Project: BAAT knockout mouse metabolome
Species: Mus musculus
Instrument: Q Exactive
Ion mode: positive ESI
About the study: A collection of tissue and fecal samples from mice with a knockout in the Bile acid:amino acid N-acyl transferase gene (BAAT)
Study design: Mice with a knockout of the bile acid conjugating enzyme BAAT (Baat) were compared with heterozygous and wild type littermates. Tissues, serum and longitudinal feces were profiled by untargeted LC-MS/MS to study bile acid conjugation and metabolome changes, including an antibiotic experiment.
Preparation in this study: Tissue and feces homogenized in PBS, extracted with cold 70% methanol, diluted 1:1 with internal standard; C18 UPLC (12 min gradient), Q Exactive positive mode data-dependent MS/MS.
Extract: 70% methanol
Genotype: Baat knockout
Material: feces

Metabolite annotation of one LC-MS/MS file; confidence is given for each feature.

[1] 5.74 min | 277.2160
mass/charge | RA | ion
277.2162 | 999 | precursor
93.0699 | 570 | C7H9+
79.0543 | 350 | C6H7+
81.0699 | 349 | C6H9+
107.0856 | 285 | C8H11+
67.0543 | 262 | C5H7+
135.1166 | 190 | C10H15+
69.0700 | 183 | C5H9+
95.0854 | 173 | C7H11+
121.1012 | 173 | C9H13+
119.0855 | 167 | C9H11+
105.0699 | 144 | C8H9+
91.0619 | 140 | 
55.0543 | 125 | C4H7+
Result: The ion is C18H29O2+. Possibly formed in the source. (p = 1.00)

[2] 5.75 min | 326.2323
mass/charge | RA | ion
86.0963 | 999 | C5H12N+
132.1019 | 588 | C6H14NO2+
326.2318 | 215 | precursor
93.0697 | 184 | C7H9+
133.1013 | 152 | C10H13+
135.1165 | 133 | C10H15+
79.0542 | 117 | C6H7+
308.2225 | 114 | C18H30NO3+ loss of H2O
107.0853 | 111 | C8H11+
177.1276 | 109 | C12H17O+
81.0698 | 103 | C6H9+
69.0698 | 84 | C5H9+
91.0541 | 74 | C7H7+
262.2164 | 69 | C17H28NO+ loss of CH2O2 + H2O
Result: The ion is C18H32NO4+. (p = 1.00)

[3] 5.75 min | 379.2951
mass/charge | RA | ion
361.2846 | 999 | C22H37N2O2+ loss of H2O
379.2951 | 602 | precursor
72.0807 | 499 | C4H10N+
67.0543 | 312 | C5H7+
81.0698 | 289 | C6H9+
344.2586 | 228 | C22H34NO2+ loss of H2O + NH3
147.0796 | 160 | C10H11O+
91.0673 | 120 | 
55.0545 | 106 | C4H7+
175.0747 | 105 | C11H11O2+
55.0177 | 93 | C3H3O+
151.0750 | 83 | C9H11O2+
69.0699 | 82 | C5H9+
105.0699 | 82 | C8H9+
Result: Likely formula C22H38N2O3 ([M+H]+, ion C22H39N2O3+). (p = 0.80)

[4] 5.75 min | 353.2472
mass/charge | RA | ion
353.2486 | 999 | precursor
271.1687 | 223 | C18H23O2+ loss of C6H10
335.2349 | 216 | 
235.1476 | 179 | C18H19+
157.1009 | 152 | C12H13+
95.0855 | 149 | C7H11+
143.0853 | 143 | C11H11+
81.0698 | 115 | C6H9+
55.0544 | 112 | C4H7+
253.1582 | 107 | C18H21O+
183.1159 | 101 | C14H15+
225.1637 | 100 | C17H21+
145.1010 | 85 | C11H13+
93.0698 | 83 | C7H9+
Result: The ion is C24H33O2+. Possibly formed in the source. (p = 0.99)

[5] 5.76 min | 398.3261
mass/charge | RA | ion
398.3273 | 999 | precursor
102.0913 | 235 | C5H12NO+
67.0542 | 115 | C5H7+
81.0696 | 92 | C6H9+
69.0699 | 81 | C5H9+
55.0544 | 78 | C4H7+
93.0696 | 71 | C7H9+
79.0545 | 68 | C6H7+
70.0651 | 45 | C4H8N+
272.1494 | 45 | 
58.0651 | 42 | C3H8N+
59.0729 | 37 | 
104.1074 | 35 | C5H14NO+
95.0854 | 35 | C7H11+
Result: Best ion formula, uncertain: C23H44NO4+. (p = 0.87)

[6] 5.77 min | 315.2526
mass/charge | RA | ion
203.1277 | 999 | C10H19O4+
139.1117 | 627 | C9H15O+
121.1011 | 524 | C9H13+
259.1903 | 440 | C14H27O4+ (piece *OC(=O)CCCCCCCCC(=O)OCCCC)
69.0699 | 420 | C5H9+
81.0698 | 405 | C6H9+
95.0854 | 286 | C7H11+
93.0698 | 230 | C7H9+
67.0543 | 219 | C5H7+
79.0541 | 179 | C6H7+
55.0544 | 178 | C4H7+
279.2314 | 167 | C18H31O2+ loss of 2 H2O
97.1011 | 166 | C7H13+
97.0647 | 141 | C6H9O+
Result: [M+H]+ of C18H34O4: Dibutyl sebacate, CCCCOC(=O)CCCCCCCCC(=O)OCCCC. (p = 0.90).
Ranked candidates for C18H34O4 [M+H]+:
Dibutyl sebacate, CCCCOC(=O)CCCCCCCCC(=O)OCCCC, p=0.90
other, p=0.10

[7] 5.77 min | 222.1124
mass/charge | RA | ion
222.1121 | 999 | precursor
58.0653 | 591 | C3H8N+
119.0491 | 553 | C8H7O+
135.0439 | 372 | C8H7O2+ loss of C4H9NO
178.1226 | 351 | C11H16NO+ loss of CO2
118.0411 | 199 | C8H6O+•
163.0387 | 194 | C9H7O3+ loss of C3H9N
59.0731 | 99 | 
107.0490 | 96 | C7H7O+
60.0809 | 26 | C3H10N+
86.8993 | 24 | 
Result: The ion is C12H16NO3+. (p = 1.00)

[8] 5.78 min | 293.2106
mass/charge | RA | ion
293.2108 | 999 | precursor
95.0491 | 615 | C6H7O+
81.0697 | 360 | C6H9+
101.0596 | 318 | C5H9O2+
275.1992 | 311 | 
151.1117 | 310 | C10H15O+
67.0542 | 271 | C5H7+
79.0541 | 261 | C6H7+
105.0698 | 226 | C8H9+
55.0544 | 200 | C4H7+
149.0961 | 181 | C10H13O+
95.0852 | 180 | C7H11+
163.1116 | 153 | C11H15O+
93.0698 | 153 | C7H9+
Result: The ion is C18H29O3+. (p = 1.00)

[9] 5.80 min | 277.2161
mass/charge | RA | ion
277.2151 | 999 | precursor
93.0698 | 544 | C7H9+
79.0542 | 297 | C6H7+
81.0698 | 252 | C6H9+
67.0543 | 245 | C5H7+
107.0855 | 193 | C8H11+
95.0855 | 190 | C7H11+
135.1170 | 147 | C10H15+
91.0543 | 147 | C7H7+
55.0544 | 144 | C4H7+
69.0698 | 129 | C5H9+
105.0698 | 125 | C8H9+
121.1012 | 124 | C9H13+
259.2056 | 111 | C18H27O+ loss of H2O
Result: The ion is C18H29O2+. (p = 1.00)

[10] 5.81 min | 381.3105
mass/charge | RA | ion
363.2997 | 999 | C22H39N2O2+ loss of H2O
381.3105 | 582 | precursor
72.0808 | 528 | C4H10N+
69.0698 | 289 | C5H9+
346.2726 | 252 | C22H36NO2+ loss of H2O + NH3
83.0854 | 134 | C6H11+
163.0752 | 127 | C10H11O2+
55.0544 | 116 | C4H7+
151.0752 | 107 | C9H11O2+
275.2003 | 106 | 
135.0805 | 104 | C9H11O+
67.0541 | 103 | C5H7+
105.0696 | 93 | C8H9+
149.0961 | 88 | C10H13O+
Result: Best ion formula, uncertain: C22H41N2O3+. (p = 0.56)

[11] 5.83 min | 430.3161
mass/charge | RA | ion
430.3145 | 999 | precursor
85.0283 | 439 | C4H5O2+
121.1013 | 169 | C9H13+
67.0541 | 164 | C5H7+
60.0811 | 145 | C3H10N+
81.0696 | 104 | C6H9+
93.0696 | 98 | C7H9+
95.0853 | 97 | C7H11+
107.0853 | 92 | C8H11+
79.0540 | 80 | C6H7+
135.1167 | 74 | C10H15+
97.0652 | 73 | C6H9O+
57.0700 | 71 | C4H9+
109.1010 | 70 | C8H13+
Result: Level 3: CAR 16:1;O2 | C23H43NO6 | [M+H]+.

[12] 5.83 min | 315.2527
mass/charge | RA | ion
203.1277 | 999 | C10H19O4+
139.1116 | 639 | C9H15O+
121.1011 | 560 | C9H13+
69.0699 | 455 | C5H9+
259.1901 | 448 | C14H27O4+ (piece *OC(=O)CCCCCCCCC(=O)OCCCC)
81.0697 | 356 | C6H9+
93.0698 | 326 | C7H9+
97.1013 | 253 | C7H13+
95.0854 | 185 | C7H11+
97.0646 | 184 | C6H9O+
79.0540 | 146 | C6H7+
55.0544 | 145 | C4H7+
67.0544 | 133 | C5H7+
111.1167 | 121 | C8H15+
Result: [M+H]+, C18H34O4, CCCCOC(=O)CCCCCCCCC(=O)OCCCC, Dibutyl sebacate [level 2]

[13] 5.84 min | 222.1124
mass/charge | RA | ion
222.1120 | 999 | precursor
58.0653 | 574 | C3H8N+
119.0490 | 533 | C8H7O+
135.0440 | 365 | C8H7O2+ loss of C4H9NO
178.1225 | 356 | C11H16NO+ loss of CO2
163.0384 | 211 | C9H7O3+ loss of C3H9N
118.0410 | 155 | C8H6O+•
107.0489 | 95 | C7H7O+
59.0731 | 66 | 
60.0810 | 54 | C3H10N+
75.0623 | 21 | 
56.0586 | 20 | 
Result: The ion is C12H16NO3+. (p = 1.00)

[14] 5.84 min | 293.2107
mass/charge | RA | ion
293.2113 | 999 | precursor
95.0489 | 367 | C6H7O+
151.1119 | 319 | C10H15O+
101.0597 | 311 | C5H9O2+
81.0698 | 243 | C6H9+
275.1999 | 229 | C18H27O2+ loss of H2O
91.0542 | 174 | C7H7+
105.0697 | 168 | C8H9+
67.0543 | 152 | C5H7+
55.0543 | 149 | C4H7+
93.0698 | 147 | C7H9+
223.1331 | 132 | C13H19O3+ loss of C5H10
95.0854 | 130 | C7H11+
79.0542 | 130 | C6H7+
Result: The ion is C18H29O3+. (p = 1.00)

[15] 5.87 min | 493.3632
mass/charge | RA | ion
475.3528 | 999 | C28H47N2O4+ loss of H2O
493.3640 | 891 | precursor
191.1540 | 159 | C12H19N2+
457.3402 | 94 | 
91.0674 | 91 | 
81.0700 | 86 | C6H9+
85.0283 | 60 | C4H5O2+
219.1478 | 52 | 
55.0542 | 49 | C4H7+
393.4687 | 48 | 
95.8780 | 48 | 
267.7893 | 44 | 
332.2704 | 44 | 
105.0695 | 43 | C8H9+
Result: The ion is C28H49N2O5+. (p = 0.98).
Ranked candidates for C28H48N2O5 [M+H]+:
[O-][N+]12CCCC3(O)CCCCCCC4CCN5CCCC(O)(C=CCCCCC(CC1)OC32)C5O4 (in silico), p=0.12
other, p=0.88

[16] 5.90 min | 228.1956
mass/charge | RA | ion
95.0854 | 999 | C7H11+
109.1012 | 486 | C8H13+
119.9750 | 477 | 
81.0698 | 451 | C6H9+
67.0542 | 450 | C5H7+
175.1478 | 413 | C13H19+ loss of 2 H2O + NH3
83.0855 | 312 | C6H11+
55.0545 | 305 | C4H7+
118.9676 | 294 | 
97.1011 | 270 | C7H13+
193.1579 | 241 | C13H21O+ loss of H2O + NH3
163.9646 | 234 | 
69.0698 | 177 | C5H9+
228.1956 | 129 | precursor
Result: The ion is C13H26NO2+. (p = 0.99)

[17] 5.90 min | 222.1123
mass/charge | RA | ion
222.1121 | 999 | precursor
58.0653 | 500 | C3H8N+
119.0491 | 496 | C8H7O+
178.1226 | 374 | C11H16NO+ loss of CO2
135.0440 | 339 | C8H7O2+ loss of C4H9NO
163.0388 | 192 | C9H7O3+ loss of C3H9N
118.0411 | 192 | C8H6O+•
107.0489 | 86 | C7H7O+
59.0731 | 74 | 
91.0667 | 47 | 
91.0601 | 45 | 
60.0809 | 44 | C3H10N+
149.9623 | 27 | 
90.0467 | 25 | 
Result: The ion is C12H16NO3+. (p = 1.00)

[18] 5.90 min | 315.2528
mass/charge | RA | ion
203.1275 | 999 | C10H19O4+
139.1116 | 622 | C9H15O+
121.1010 | 584 | C9H13+
259.1904 | 393 | C14H27O4+ (piece *OC(=O)CCCCCCCCC(=O)OCCCC)
69.0698 | 364 | C5H9+
81.0698 | 266 | C6H9+
93.0697 | 228 | C7H9+
97.1012 | 185 | C7H13+
95.0855 | 182 | C7H11+
79.0540 | 156 | C6H7+
55.0544 | 143 | C4H7+
67.0542 | 133 | C5H7+
97.0646 | 118 | C6H9O+
83.0489 | 96 | C5H7O+
Result: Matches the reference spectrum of Dibutyl sebacate. Formula C18H34O4, ion [M+H]+, structure C(CCCCCCCC(=O)OCCCC)C(=O)OCCCC.

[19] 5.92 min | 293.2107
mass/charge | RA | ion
293.2101 | 999 | precursor
275.2003 | 630 | C18H27O2+ loss of H2O
101.0597 | 344 | C5H9O2+
151.1116 | 330 | C10H15O+
67.0542 | 288 | C5H7+
95.0489 | 273 | C6H7O+
93.0697 | 272 | C7H9+
81.0701 | 267 | C6H9+
107.0855 | 239 | C8H11+
79.0542 | 235 | C6H7+
105.0697 | 229 | C8H9+
149.0959 | 213 | C10H13O+
95.0852 | 196 | C7H11+
55.0544 | 185 | C4H7+
Result: The ion is C18H29O3+. (p = 1.00)

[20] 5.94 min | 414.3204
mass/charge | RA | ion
85.0283 | 999 | C4H5O2+
414.3209 | 733 | precursor
60.0809 | 127 | C3H10N+
81.0696 | 103 | C6H9+
95.0855 | 81 | C7H11+
69.0697 | 67 | C5H9+
67.0543 | 60 | C5H7+
55.0544 | 59 | C4H7+
118.0861 | 35 | 
144.1013 | 29 | 
57.0337 | 29 | 
147.1176 | 25 | 
79.0539 | 23 | 
97.1016 | 22 | 
Result: acylcarnitine; CAR 16:1;O; C23H43NO5; [M+H]+.

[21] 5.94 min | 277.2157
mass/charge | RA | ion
277.2157 | 999 | precursor
93.0699 | 384 | C7H9+
79.0541 | 347 | C6H7+
67.0542 | 270 | C5H7+
107.0852 | 237 | C8H11+
95.0854 | 236 | C7H11+
55.0544 | 201 | C4H7+
81.0698 | 182 | C6H9+
135.1168 | 179 | C10H15+
121.1012 | 165 | C9H13+
91.0626 | 162 | 
149.1323 | 126 | C11H17+
105.0700 | 116 | C8H9+
157.0488 | 108 | 
Result: The ion is C18H29O2+. (p = 1.00)

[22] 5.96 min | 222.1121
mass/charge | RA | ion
222.1119 | 999 | precursor
58.0653 | 580 | C3H8N+
119.0490 | 548 | C8H7O+
178.1225 | 357 | C11H16NO+ loss of CO2
135.0438 | 345 | C8H7O2+ loss of C4H9NO
163.0386 | 201 | C9H7O3+ loss of C3H9N
118.0417 | 175 | C8H6O+•
107.0489 | 88 | C7H7O+
59.0731 | 62 | 
163.0976 | 29 | 
91.0652 | 28 | 
100.1285 | 24 | 
Result: The ion is C12H16NO3+. (p = 1.00)

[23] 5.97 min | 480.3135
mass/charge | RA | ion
75.0262 | 999 | C3H7S+
462.3028 | 436 | C27H44NO3S+ loss of H2O
480.3129 | 310 | precursor
444.2921 | 305 | C27H42NO2S+ loss of 2 H2O
335.2364 | 203 | C24H31O+
92.0527 | 164 | C3H10NS+
426.2814 | 145 | 
209.1321 | 113 | C16H17+
317.2255 | 108 | C24H29+
353.2472 | 85 | C24H33O2+
227.1426 | 77 | C16H19O+
157.1012 | 76 | C12H13+
235.1479 | 68 | 
183.1165 | 66 | C14H15+
Result: Level 3: related to the [M+H]+ ion of a known compound, CSCCNC1CCC2(C)C(C1)CC(O)C1C2CC(O)C2(C)C(C(C)CCC(=O)O)CCC12, with -H2 (-2.0157 Da). (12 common, 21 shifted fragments) Likely C27H45NO4S, observed as [M+H]+. The link is tentative.

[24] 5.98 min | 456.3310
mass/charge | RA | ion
456.3310 | 999 | precursor
85.0283 | 979 | C4H5O2+
60.0809 | 167 | C3H10N+
121.1010 | 103 | C9H13+
81.0697 | 100 | C6H9+
67.0543 | 71 | C5H7+
95.0855 | 69 | C7H11+
93.0698 | 66 | C7H9+
79.0542 | 65 | C6H7+
135.1167 | 65 | C10H15+
84.0443 | 56 | C4H6NO+
277.2158 | 56 | C18H29O2+
69.0698 | 55 | C5H9+
144.1017 | 50 | C7H14NO2+
Result: [M+H]+ of CAR 18:2;O2, C25H45NO6 (rule-based lipid annotation). Only the carbons, unsaturation and extra oxygens of the chain are known.

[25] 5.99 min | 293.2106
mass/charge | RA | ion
293.2109 | 999 | precursor
79.0542 | 525 | C6H7+
95.0491 | 517 | C6H7O+
67.0542 | 503 | C5H7+
81.0696 | 493 | C6H9+
275.2003 | 452 | C18H27O2+ loss of H2O
101.0599 | 384 | C5H9O2+
95.0855 | 375 | C7H11+
91.0667 | 371 | 
93.0701 | 365 | C7H9+
151.1115 | 306 | C10H15O+
55.0545 | 256 | C4H7+
105.0699 | 255 | C8H9+
107.0854 | 232 | C8H11+
Result: The ion is C18H29O3+. (p = 1.00)

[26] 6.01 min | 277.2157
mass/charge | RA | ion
277.2159 | 999 | precursor
81.0697 | 627 | C6H9+
93.0697 | 568 | C7H9+
137.0596 | 505 | C8H9O2+
67.0543 | 429 | C5H7+
121.1012 | 390 | C9H13+
107.0854 | 379 | C8H11+
79.0542 | 362 | C6H7+
135.1167 | 292 | C10H15+
95.0854 | 255 | C7H11+
119.0853 | 175 | C9H11+
55.0544 | 171 | C4H7+
109.1011 | 167 | C8H13+
147.1167 | 149 | C11H15+
Result: The ion is C18H29O2+. Class: Fatty Acyls. (p = 1.00)

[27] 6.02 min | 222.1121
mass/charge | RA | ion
222.1120 | 999 | precursor
58.0653 | 539 | C3H8N+
119.0490 | 476 | C8H7O+
135.0439 | 374 | C8H7O2+ loss of C4H9NO
178.1225 | 283 | C11H16NO+ loss of CO2
163.0386 | 172 | C9H7O3+ loss of C3H9N
91.0659 | 160 | 
118.0411 | 124 | C8H6O+•
59.0731 | 92 | 
107.0491 | 82 | C7H7O+
91.0597 | 65 | 
129.9790 | 29 | 
63.9257 | 23 | 
Result: The ion is C12H16NO3+. (p = 1.00)

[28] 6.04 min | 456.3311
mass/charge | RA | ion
85.0283 | 999 | C4H5O2+
456.3311 | 967 | precursor
84.0443 | 243 | C4H6NO+
60.0809 | 168 | C3H10N+
130.0497 | 152 | C5H8NO3+
67.0542 | 113 | C5H7+
135.1162 | 97 | C10H15+
95.0854 | 92 | C7H11+
121.1009 | 89 | C9H13+
93.0697 | 89 | C7H9+
81.0698 | 83 | C6H9+
148.0600 | 79 | C5H10NO4+
79.0542 | 77 | C6H7+
55.0545 | 74 | C4H7+
Result: Lipid: CAR 18:2;O2 (C25H45NO6, [M+H]+).

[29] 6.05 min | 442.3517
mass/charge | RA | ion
85.0283 | 999 | C4H5O2+
442.3527 | 661 | precursor
60.0809 | 132 | C3H10N+
69.0698 | 69 | C5H9+
55.0545 | 58 | C4H7+
95.0854 | 50 | C7H11+
81.0698 | 49 | C6H9+
83.0855 | 45 | C6H11+
67.0542 | 41 | C5H7+
144.1020 | 33 | 
57.0336 | 33 | 
97.1011 | 30 | 
109.1014 | 24 | 
121.1011 | 20 | 
Result: [M+H]+ of CAR 18:1;O, C25H47NO5 (rule-based lipid annotation).

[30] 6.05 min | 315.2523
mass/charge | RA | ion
203.1275 | 999 | C10H19O4+
139.1117 | 619 | C9H15O+
121.1011 | 552 | C9H13+
259.1897 | 445 | C14H27O4+ (piece *OC(=O)CCCCCCCCC(=O)OCCCC)
69.0699 | 367 | C5H9+
81.0699 | 295 | C6H9+
93.0698 | 294 | C7H9+
97.1008 | 200 | C7H13+
95.0855 | 191 | C7H11+
67.0542 | 170 | C5H7+
55.0544 | 169 | C4H7+
97.0647 | 151 | C6H9O+
79.0540 | 134 | C6H7+
83.0490 | 121 | C5H7O+
Result: Level 2: Dibutyl sebacate | C18H34O4 | [M+H]+ | CCCCOC(=O)CCCCCCCCC(=O)OCCCC
